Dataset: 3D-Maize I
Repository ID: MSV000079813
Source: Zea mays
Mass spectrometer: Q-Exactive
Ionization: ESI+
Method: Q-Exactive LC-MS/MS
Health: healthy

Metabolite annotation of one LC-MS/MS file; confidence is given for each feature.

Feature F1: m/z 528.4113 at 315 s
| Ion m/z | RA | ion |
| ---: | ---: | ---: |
| 512.3944 | 0.02 |  |
| 511.3864 | 0.09 | C26H55O9+ |
| 371.2330 | 0.03 |  |
| 283.1780 | 0.02 |  |
| 273.2473 | 0.06 |  |
| 229.2163 | 0.10 | C14H29O2+ |
| 185.1919 | 0.03 |  |
| 177.1123 | 0.23 | C8H17O4+ |
| 134.0905 | 0.03 |  |
| 133.0860 | 0.54 | C6H13O3+ |
| 117.0927 | 0.05 |  |
| 90.0640 | 0.03 |  |
| 89.0602 | 1.00 | C4H9O2+ |
| 87.0452 | 0.03 |  |
| 85.1026 | 0.23 | C6H13+ |
| 83.0866 | 0.02 |  |
Interpretation: Ion C26H58NO9+, likely [M+NH4]+ of C26H54O9; structure open. Confidence 0.94.
Possible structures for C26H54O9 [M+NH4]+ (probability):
  CCCCCCCCCCOCCOCCOCCOCCOCCOCCOCCOCCO: 47%
  CC(C)CCCCCCCOCCOCCOCCOCCOCCOCCOCCOCCO: 8%
  CCCCCC(CCC)COCCOCCOCCOCCOCCOCCOCCOCCO: 4%
  other: 41%

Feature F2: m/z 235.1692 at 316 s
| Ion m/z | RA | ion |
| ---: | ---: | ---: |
| 235.1692 | 1.00 | C15H23O2+ precursor |
| 219.1779 | 0.02 |  |
| 217.1987 | 0.03 |  |
| 191.1812 | 0.01 | C14H23+ |
| 180.1133 | 0.04 |  |
| 179.1066 | 0.23 | C11H15O2+ |
| 173.0822 | 0.01 |  |
| 161.1343 | 0.01 |  |
| 155.0719 | 0.03 |  |
| 147.1183 | 0.01 | C11H15+ |
| 135.1186 | 0.03 |  |
| 133.1028 | 0.03 |  |
| 123.1185 | 0.03 |  |
| 121.1016 | 0.04 | C9H13+ |
| 119.0869 | 0.01 | C9H11+ |
| 111.0453 | 0.02 | C6H7O2+ |
| 109.1026 | 0.04 | C8H13+ |
| 107.0870 | 0.04 |  |
| 95.0869 | 0.04 | C7H11+ |
| 93.0710 | 0.02 | C7H9+ |
| 81.0712 | 0.04 | C6H9+ |
| 79.0553 | 0.02 | C6H7+ |
Interpretation: Ion formula C15H23O2+; adduct and structure open. Confidence 1.00.
Possible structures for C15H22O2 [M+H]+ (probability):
  C=C1CCCC(C)(C)C1CC=C1CCOC1=O: 14%
  other: 86%

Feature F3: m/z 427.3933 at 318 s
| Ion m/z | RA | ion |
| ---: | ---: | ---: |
| 410.3940 | 0.27 | C30H50+• |
| 409.3836 | 0.50 | C30H49+ |
| 219.2138 | 0.21 |  |
| 205.1985 | 0.26 |  |
| 203.1827 | 0.27 |  |
| 191.1798 | 0.46 | C14H23+ |
| 179.1429 | 0.35 |  |
| 163.1503 | 0.38 |  |
| 161.1347 | 0.19 |  |
| 149.1324 | 0.49 | C11H17+ |
| 147.1184 | 0.16 | C11H15+ |
| 137.1344 | 0.74 |  |
| 135.1170 | 0.38 | C10H15+ |
| 133.1023 | 0.10 | C10H13+ |
| 123.1170 | 0.61 | C9H15+ |
| 121.1027 | 0.39 | C9H13+ |
| 119.0871 | 0.16 |  |
| 109.1016 | 0.74 | C8H13+ |
| 107.0870 | 0.24 | C8H11+ |
| 95.0860 | 1.00 | C7H11+ |
| 83.0866 | 0.10 | C6H11+ |
| 81.0705 | 0.57 | C6H9+ |
Interpretation: Ion C30H51O+, likely [M+H]+ of C30H50O; structure open. Class: Prenol lipids. Confidence 0.92.
Possible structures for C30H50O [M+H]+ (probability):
  Friedelin, CC1C(=O)CCC2C1(C)CCC1C2(C)CCC2(C)C3CC(C)(C)CCC3(C)CCC12C: 48%
  Germanicol, CC1(C)C=C2C3CCC4C5(C)CCC(O)C(C)(C)C5CCC4(C)C3(C)CCC2(C)CC1: 8%
  CC1C(=O)CCC2C1(C)CCC1(C)C3(C)CCC4(C)CCC(C)(C)CC4C3CCC21C: 5%
  CC1CC(C)(C)CC2C1CCC1(C)C3CCC4(C)C(C)C(=O)CCC4C3(C)CCC21C: 3%
  other: 36%

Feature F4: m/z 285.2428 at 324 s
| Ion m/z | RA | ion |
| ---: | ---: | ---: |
| 285.2463 | 0.55 | C17H33O3+ precursor |
| 249.2214 | 0.31 | C17H29O+ |
| 231.2109 | 0.34 |  |
| 221.2297 | 0.23 |  |
| 161.1324 | 0.21 |  |
| 149.1325 | 0.29 | C11H17+ |
| 147.1167 | 0.28 |  |
| 137.1324 | 0.27 | C10H17+ |
| 135.1185 | 0.41 |  |
| 133.1014 | 0.25 |  |
| 123.1184 | 0.53 |  |
| 121.1014 | 0.36 | C9H13+ |
| 111.1184 | 0.47 |  |
| 109.1014 | 0.96 | C8H13+ |
| 107.0858 | 0.31 | C8H11+ |
| 99.0809 | 0.28 | C6H11O+ |
| 97.1026 | 0.79 | C7H13+ |
| 95.0859 | 1.00 | C7H11+ |
| 93.0705 | 0.23 | C7H9+ |
| 85.0654 | 0.39 | C5H9O+ |
| 83.0861 | 0.80 | C6H11+ |
| 81.0704 | 0.79 | C6H9+ |
Interpretation: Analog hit: FA 16:1 | [M+H]+ | delta +30.0106 | +CH2O. Likely C17H32O3, observed as [M+H]+. The link is tentative.

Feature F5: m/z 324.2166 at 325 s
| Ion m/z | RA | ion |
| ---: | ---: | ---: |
| 307.2680 | 0.09 |  |
| 307.2307 | 0.08 |  |
| 305.2472 | 0.09 |  |
| 279.2330 | 0.07 |  |
| 265.2567 | 0.06 |  |
| 247.2457 | 0.06 |  |
| 214.2559 | 0.06 |  |
| 205.0865 | 0.08 |  |
| 150.0286 | 0.09 |  |
| 149.1322 | 0.07 | C11H17+ |
| 149.0233 | 1.00 | C8H5O3+ |
| 135.1184 | 0.06 | C10H15+ |
| 123.1171 | 0.08 | C9H15+ |
| 121.1013 | 0.13 | C9H13+ |
| 109.1027 | 0.14 | C8H13+ |
| 107.0858 | 0.08 | C8H11+ |
| 97.1016 | 0.09 | C7H13+ |
| 97.0662 | 0.06 | C6H9O+ |
| 95.0859 | 0.18 | C7H11+ |
| 93.0712 | 0.06 | C7H9+ |
| 83.0860 | 0.09 | C6H11+ |
| 81.0704 | 0.14 | C6H9+ |
Interpretation: Ion formula C18H30NO4+; adduct and structure open. Confidence 0.99.

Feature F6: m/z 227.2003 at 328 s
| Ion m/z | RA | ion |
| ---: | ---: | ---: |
| 227.2004 | 0.13 | C14H27O2+ precursor |
| 209.1897 | 0.32 |  |
| 191.1793 | 0.45 |  |
| 153.1274 | 0.11 | C10H17O+ |
| 149.1325 | 0.14 | C11H17+ |
| 139.1116 | 0.12 | C9H15O+ |
| 135.1185 | 0.31 |  |
| 129.0910 | 0.11 | C7H13O2+ |
| 125.0964 | 0.14 | C8H13O+ |
| 121.1028 | 0.25 |  |
| 111.1171 | 0.28 | C8H15+ |
| 111.0809 | 0.13 | C7H11O+ |
| 109.1014 | 0.25 | C8H13+ |
| 107.0859 | 0.21 | C8H11+ |
| 101.0601 | 0.16 | C5H9O2+ |
| 97.1016 | 0.44 | C7H13+ |
| 97.0652 | 0.11 | C6H9O+ |
| 95.0860 | 0.34 | C7H11+ |
| 93.0704 | 0.15 | C7H9+ |
| 90.9772 | 0.31 |  |
| 83.0861 | 1.00 | C6H11+ |
| 81.0705 | 0.25 | C6H9+ |
Interpretation: Ion C14H27O2+, likely [M+H]+ of C14H26O2; structure open. Confidence 0.96.
Possible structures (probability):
  delta-Tetradecalactone, CCCCCCCCCC1CCCC(=O)O1 as [M+H]+: 25%
  gamma-Tetradecalactone, CCCCCCCCCCC1CCC(=O)O1 as [M+H]+: 7%
  hydroxytetradecanoate, CCCCCCCCCCCC(O)CC(=O)O as [M+H-H2O]+: 6%
  other: 62%

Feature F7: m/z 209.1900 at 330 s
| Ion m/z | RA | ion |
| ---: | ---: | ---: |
| 209.1898 | 1.00 | C14H25O+ precursor |
| 191.1794 | 0.03 | C14H23+ |
| 153.1273 | 0.05 | C10H17O+ |
| 151.1501 | 0.03 |  |
| 139.1117 | 0.14 | C9H15O+ |
| 135.1169 | 0.03 | C10H15+ |
| 125.0961 | 0.10 | C8H13O+ |
| 123.1183 | 0.02 | C9H15+ |
| 121.1014 | 0.04 | C9H13+ |
| 111.0807 | 0.08 | C7H11O+ |
| 109.1013 | 0.05 | C8H13+ |
| 107.0859 | 0.04 | C8H11+ |
| 97.1015 | 0.03 | C7H13+ |
| 97.0652 | 0.08 | C6H9O+ |
| 95.0859 | 0.07 | C7H11+ |
| 93.0703 | 0.03 | C7H9+ |
| 85.1016 | 0.02 | C6H13+ |
| 85.0653 | 0.03 | C5H9O+ |
| 83.0860 | 0.04 | C6H11+ |
| 83.0498 | 0.03 | C5H7O+ |
| 81.0705 | 0.05 | C6H9+ |
| 79.0548 | 0.02 | C6H7+ |
Interpretation: Ion formula C14H25O+; adduct and structure open. Confidence 1.00.

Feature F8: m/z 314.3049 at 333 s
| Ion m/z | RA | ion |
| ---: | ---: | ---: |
| 299.2575 | 0.76 |  |
| 281.2462 | 0.32 |  |
| 279.2313 | 0.43 |  |
| 263.2415 | 0.44 |  |
| 253.2201 | 0.18 |  |
| 245.2265 | 0.42 |  |
| 155.1454 | 0.24 |  |
| 149.1343 | 0.17 |  |
| 139.1133 | 0.22 | C9H15O+ |
| 137.1326 | 0.26 | C10H17+ |
| 135.1189 | 0.25 |  |
| 133.1029 | 0.20 |  |
| 123.1169 | 0.38 | C9H15+ |
| 121.1028 | 0.24 |  |
| 111.1173 | 0.31 | C8H15+ |
| 109.1015 | 0.62 | C8H13+ |
| 107.0871 | 0.17 |  |
| 97.1016 | 0.54 | C7H13+ |
| 95.0860 | 1.00 | C7H11+ |
| 85.1026 | 0.24 |  |
| 83.0869 | 0.48 | C6H11+ |
| 81.0705 | 0.72 | C6H9+ |
Interpretation: Ion formula C19H40NO2+; adduct and structure open. Confidence 1.00.

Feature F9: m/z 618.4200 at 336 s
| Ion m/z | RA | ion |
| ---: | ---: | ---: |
| 618.4214 | 0.41 | C32H60NO10+ precursor |
| 476.7659 | 0.07 |  |
| 447.3525 | 0.07 |  |
| 341.3100 | 0.07 |  |
| 291.2320 | 0.54 | C19H31O2+ |
| 247.2095 | 0.27 |  |
| 209.1198 | 0.07 |  |
| 177.1140 | 0.25 |  |
| 165.0930 | 0.31 |  |
| 147.0819 | 0.10 | C10H11O+ |
| 135.0822 | 0.07 |  |
| 133.0860 | 0.57 | C6H13O3+ |
| 121.0651 | 0.48 | C8H9O+ |
| 109.1021 | 0.10 | C8H13+ |
| 107.0865 | 0.08 | C8H11+ |
| 107.0711 | 0.07 | C4H11O3+ |
| 95.0864 | 0.08 | C7H11+ |
| 93.0709 | 0.07 | C7H9+ |
| 89.0602 | 1.00 | C4H9O2+ |
| 87.0456 | 0.26 |  |
| 85.1026 | 0.37 |  |
| 81.0710 | 0.12 | C6H9+ |
Interpretation: Ion C32H60NO10+, likely [M+NH4]+ of C32H56O10; structure open. Confidence 0.94.
Possible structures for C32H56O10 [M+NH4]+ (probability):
  CCCCCCCCCc1ccc(OCCOCCOCCOCCOCCOCCOCCOCCC(=O)O)cc1: 30%
  CCCCCCCCCc1ccc(OCCOCCOCCOCCOCCOCCOCCOCC(=O)OC)cc1: 3%
  other: 67%

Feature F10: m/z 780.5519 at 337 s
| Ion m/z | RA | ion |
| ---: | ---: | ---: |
| 780.5533 | 0.24 | C42H80NNaO8P+ precursor |
| 723.5018 | 0.04 |  |
| 722.4772 | 0.14 | C38H70NNaO8P+ |
| 721.4772 | 0.21 |  |
| 599.5104 | 0.04 |  |
| 598.4880 | 0.19 |  |
| 597.4845 | 0.35 |  |
| 576.5176 | 0.04 |  |
| 575.5043 | 0.10 |  |
| 304.2691 | 0.03 |  |
| 185.0795 | 0.03 |  |
| 184.0733 | 0.99 |  |
| 146.9818 | 1.00 | C2H5NaO4P+ |
| 124.9999 | 0.06 |  |
| 123.1186 | 0.03 |  |
| 109.1015 | 0.07 | C8H13+ |
| 95.0871 | 0.10 |  |
| 93.0714 | 0.03 |  |
| 86.0970 | 0.43 | C5H12N+ |
| 85.1025 | 0.04 |  |
| 83.0869 | 0.03 |  |
| 81.0705 | 0.10 | C6H9+ |
Interpretation: Ion formula C42H80NNaO8P+; adduct and structure open. Confidence 0.99.

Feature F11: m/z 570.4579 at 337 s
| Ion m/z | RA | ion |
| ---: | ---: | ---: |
| 372.2383 | 0.05 |  |
| 371.2272 | 0.26 |  |
| 221.1405 | 0.03 |  |
| 177.1122 | 0.18 | C8H17O4+ |
| 134.0908 | 0.03 |  |
| 133.0861 | 0.61 | C6H13O3+ |
| 117.0923 | 0.04 | C6H13O2+ |
| 90.0644 | 0.02 |  |
| 89.0602 | 1.00 | C4H9O2+ |
| 87.0455 | 0.06 |  |
| 85.1026 | 0.06 |  |
Interpretation: Ion C29H64NO9+, likely [M+NH4]+ of C29H60O9; structure open. Class: Organooxygen compounds. Confidence 0.96.
Possible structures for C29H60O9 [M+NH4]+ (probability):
  CCCCCCCCCCCC(C)OCCOCCOCCOCCOCCOCCOCCOCCO: 26%
  CCCCCCCCCCCCCOCCOCCOCCOCCOCCOCCOCCOCCO: 14%
  CCCCCCCCCCC(CC)OCCOCCOCCOCCOCCOCCOCCOCCO (in silico): 4%
  CCCCCCC(CCCCCC)OCCOCCOCCOCCOCCOCCOCCOCCO (in silico): 3%
  other: 53%

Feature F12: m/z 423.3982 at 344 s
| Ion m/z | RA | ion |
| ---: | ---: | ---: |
| 423.3982 | 0.42 | C31H51+ precursor |
| 217.1959 | 0.19 | C16H25+ |
| 205.1983 | 0.17 |  |
| 203.1796 | 0.25 | C15H23+ |
| 191.1792 | 0.50 |  |
| 189.1637 | 0.22 |  |
| 177.1639 | 0.45 | C13H21+ |
| 175.1483 | 0.20 | C13H19+ |
| 163.1504 | 0.46 |  |
| 161.1327 | 0.21 | C12H17+ |
| 149.1324 | 0.54 | C11H17+ |
| 147.1170 | 0.20 | C11H15+ |
| 137.1326 | 0.25 | C10H17+ |
| 135.1168 | 0.40 | C10H15+ |
| 123.1170 | 0.66 | C9H15+ |
| 121.1014 | 0.78 | C9H13+ |
| 109.1015 | 0.83 | C8H13+ |
| 107.0859 | 0.42 | C8H11+ |
| 95.0860 | 1.00 | C7H11+ |
| 93.0704 | 0.21 | C7H9+ |
| 83.0862 | 0.18 | C6H11+ |
| 81.0705 | 0.49 | C6H9+ |
Interpretation: Ion formula C31H51+; adduct and structure open. Confidence 0.92.
